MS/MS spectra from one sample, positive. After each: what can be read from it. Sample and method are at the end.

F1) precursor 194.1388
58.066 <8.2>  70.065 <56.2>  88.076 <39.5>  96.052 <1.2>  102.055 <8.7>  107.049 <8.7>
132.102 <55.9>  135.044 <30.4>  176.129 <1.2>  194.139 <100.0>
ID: The ion is C8H20NO4+. Confidence 1.00. Retention time: 1.5 min.
Peak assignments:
  58.066 = C3H8N+
  70.065 = C4H8N+
  88.076 = C4H10NO+
  102.055 = C4H8NO2+ (loss of C4H12O2)
  132.102 = C6H14NO2+ (loss of C2H6O2)
  194.139 = C8H20NO4+ (precursor)

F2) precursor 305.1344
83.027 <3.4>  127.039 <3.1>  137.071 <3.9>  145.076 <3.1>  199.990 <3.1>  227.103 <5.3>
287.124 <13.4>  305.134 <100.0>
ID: Best ion formula, uncertain: C12H21N2O7+. Confidence 0.50. Retention time: 1.5 min.
Structure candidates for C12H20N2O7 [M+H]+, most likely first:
  OCC(O)C(O)Cc1cncc(C(O)C(O)C(O)CO)n1: 0.22
  Deoxyfructosazine, OCC(O)C(O)Cc1cnc(C(O)C(O)C(O)CO)cn1: 0.05
  something else: 0.73
Peak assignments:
  127.039 = C6H7O3+
  137.071 = C7H9N2O+
  145.076 = C9H9N2+
  227.103 = C10H15N2O4+ (loss of C2H6O3)
  287.124 = C12H19N2O6+ (loss of H2O)
  305.134 = C12H21N2O7+ (precursor)

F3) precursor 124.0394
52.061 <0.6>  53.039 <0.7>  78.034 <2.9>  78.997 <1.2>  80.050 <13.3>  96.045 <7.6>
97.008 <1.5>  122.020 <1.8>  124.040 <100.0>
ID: nicotinic acid, C6H5NO2, [M+H]+, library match (level 2). SMILES n1cccc(C(=O)O)c1 The isomer Isonicotinic acid (O=C(O)c1ccncc1) fits about as well. Compound class: Organoheterocyclic compounds > Pyridines and derivatives. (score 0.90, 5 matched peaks). Retention time: 2.2 min.
Peak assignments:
  53.039 = C4H5+ (loss of C2HNO2)
  78.034 = C5H4N+ (loss of CH2O2)
  80.050 = C5H6N+ (loss of CO2)
  96.045 = C5H6NO+ (loss of CO)
  124.040 = C6H6NO2+ (precursor)

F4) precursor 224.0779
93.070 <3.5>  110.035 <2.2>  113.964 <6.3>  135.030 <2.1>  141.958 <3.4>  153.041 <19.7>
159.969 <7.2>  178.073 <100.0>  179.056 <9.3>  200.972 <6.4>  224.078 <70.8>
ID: Ion C8H10N5O3+, likely [M+H]+ of C8H9N5O3; structure open. Confidence 0.99. Retention time: 4.6 min.
Structure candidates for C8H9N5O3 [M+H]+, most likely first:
  2-[(6-oxo-1,7-dihydropurin-2-yl)amino]propanoic acid, CC(Nc1nc2nc[nH]c2c(=O)[nH]1)C(=O)O: 0.46
  N2-Carboxyethyl-guanine, O=C(O)CCNc1nc2nc[nH]c2c(=O)[nH]1: 0.19
  CC1(O)Nc2nc3nc[nH]c3c(=O)n2C1O: 0.05
  2-(2-amino-6-oxo-7H-purin-1-yl)propanoic acid, CC(C(=O)O)n1c(N)nc2nc[nH]c2c1=O: 0.03
  something else: 0.27
Peak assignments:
  153.041 = C5H5N4O2+ (loss of C3H5NO)
  178.073 = C7H8N5O+ (loss of CH2O2)
  179.056 = C7H7N4O2+ (loss of CH3NO)
  224.078 = C8H10N5O3+ (precursor)

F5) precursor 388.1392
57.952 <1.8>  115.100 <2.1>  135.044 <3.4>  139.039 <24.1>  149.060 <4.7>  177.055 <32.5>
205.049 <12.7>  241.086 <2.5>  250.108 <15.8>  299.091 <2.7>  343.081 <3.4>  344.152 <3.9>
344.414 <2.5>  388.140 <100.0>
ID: The ion is C20H22NO7+. Confidence 0.99. Retention time: 14.0 min.
Peak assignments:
  135.044 = C8H7O2+
  139.039 = C7H7O3+
  149.060 = C9H9O2+
  177.055 = C10H9O3+
  205.049 = C11H9O4+
  241.086 = C15H13O3+
  250.108 = C13H16NO4+
  299.091 = C17H15O5+ (loss of C3H7NO2)
  343.081 = C18H15O7+ (loss of C2H7N)
  388.140 = C20H22NO7+ (precursor)

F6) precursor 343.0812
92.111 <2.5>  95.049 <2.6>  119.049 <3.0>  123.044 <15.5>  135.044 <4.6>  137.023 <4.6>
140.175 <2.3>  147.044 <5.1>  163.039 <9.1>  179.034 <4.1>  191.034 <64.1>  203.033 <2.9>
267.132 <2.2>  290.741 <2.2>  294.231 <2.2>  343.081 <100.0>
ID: Ion C18H15O7+, likely [M+H]+ of C18H14O7; structure open. Class: Flavonoids. Confidence 0.98. Retention time: 14.4 min.
Structure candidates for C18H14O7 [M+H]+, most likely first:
  O=c1ccc2c(O)cc3c(c2o1)CC(O)C(c1ccc(O)c(O)c1)O3: 0.14
  Phyllocoumarin, O=c1ccc2c3c(c(O)cc2o1)CC(O)C(c1ccc(O)c(O)c1)O3: 0.10
  something else: 0.76
Peak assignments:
  95.049 = C6H7O+
  119.049 = C8H7O+
  123.044 = C7H7O2+
  135.044 = C8H7O2+
  137.023 = C7H5O3+
  147.044 = C9H7O2+
  163.039 = C9H7O3+
  179.034 = C9H7O4+
  191.034 = C10H7O4+
  343.081 = C18H15O7+ (precursor)

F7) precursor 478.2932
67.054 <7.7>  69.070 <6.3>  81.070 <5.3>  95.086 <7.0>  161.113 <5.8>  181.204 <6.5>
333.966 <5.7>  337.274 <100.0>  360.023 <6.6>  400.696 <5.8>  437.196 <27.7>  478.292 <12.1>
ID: LPE 18:2, C23H44NO7P, [M+H]+; lysophosphatidylethanolamine by its class-specific fragments. Retention time: 17.7 min.
Peak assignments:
  67.054 = C5H7+
  69.070 = C5H9+
  81.070 = C6H9+
  95.086 = C7H11+
  337.274 = C21H37O3+
  478.292 = C23H45NO7P+ (precursor)

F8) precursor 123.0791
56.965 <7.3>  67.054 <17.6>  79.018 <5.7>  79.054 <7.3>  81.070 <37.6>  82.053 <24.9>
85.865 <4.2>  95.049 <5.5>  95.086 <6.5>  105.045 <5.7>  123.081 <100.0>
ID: The ion is C8H11O+. Confidence 0.92. Retention time: 18.0 min.
Peak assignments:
  67.054 = C5H7+ (loss of C3H4O)
  79.018 = C5H3O+ (loss of C3H8)
  79.054 = C6H7+ (loss of C2H4O)
  81.070 = C6H9+ (loss of C2H2O)
  95.049 = C6H7O+ (loss of C2H4)
  95.086 = C7H11+ (loss of CO)
  123.081 = C8H11O+ (precursor)

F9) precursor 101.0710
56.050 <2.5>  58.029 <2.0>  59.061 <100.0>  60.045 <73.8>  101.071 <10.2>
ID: The ion is C4H9N2O+. Confidence 0.95. Retention time: 20.1 min.
Peak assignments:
  59.061 = C2H7N2+ (loss of C2H2O)
  60.045 = C2H6NO+ (loss of C2H3N)
  101.071 = C4H9N2O+ (precursor)

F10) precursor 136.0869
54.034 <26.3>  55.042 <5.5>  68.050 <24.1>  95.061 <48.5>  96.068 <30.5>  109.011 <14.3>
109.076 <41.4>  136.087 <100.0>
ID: The ion is C7H10N3+. Confidence 1.00. Retention time: 20.9 min.
Peak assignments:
  54.034 = C3H4N+ (loss of C4H6N2)
  68.050 = C4H6N+ (loss of C3H4N2)
  95.061 = C5H7N2+ (loss of C2H3N)
  109.076 = C6H9N2+ (loss of HCN)
  136.087 = C7H10N3+ (precursor)

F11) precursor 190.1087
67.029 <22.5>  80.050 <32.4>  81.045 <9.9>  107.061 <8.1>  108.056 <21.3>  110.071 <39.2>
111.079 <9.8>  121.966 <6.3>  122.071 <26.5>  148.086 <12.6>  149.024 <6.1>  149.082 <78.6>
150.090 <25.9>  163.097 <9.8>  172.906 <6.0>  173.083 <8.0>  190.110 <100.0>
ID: The ion is C9H12N5+. Confidence 0.99. Retention time: 21.9 min.
Peak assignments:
  67.029 = C3H3N2+
  80.050 = C5H6N+
  81.045 = C4H5N2+
  107.061 = C6H7N2+ (loss of C3H5N3)
  108.056 = C5H6N3+ (loss of C4H6N2)
  110.071 = C5H8N3+ (loss of C4H4N2)
  122.071 = C6H8N3+ (loss of C3H4N2)
  148.086 = C8H10N3+ (loss of CH2N2)
  149.082 = C7H9N4+ (loss of C2H3N)
  150.090 = C7H10N4+•
  163.097 = C8H11N4+ (loss of HCN)
  173.083 = C9H9N4+ (loss of NH3)
  190.110 = C9H12N5+ (precursor)

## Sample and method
Sample origin: Camellia sinensis
Mass spectrometer: Thermo Q-Exactive Focus
Sample metadata: time: 6 years storage; treatment: Liubao tea; factory: Guangxi Zhuang Autonomous Region Wu Zhou Tea Factory; material: dark tea leaves
Dataset: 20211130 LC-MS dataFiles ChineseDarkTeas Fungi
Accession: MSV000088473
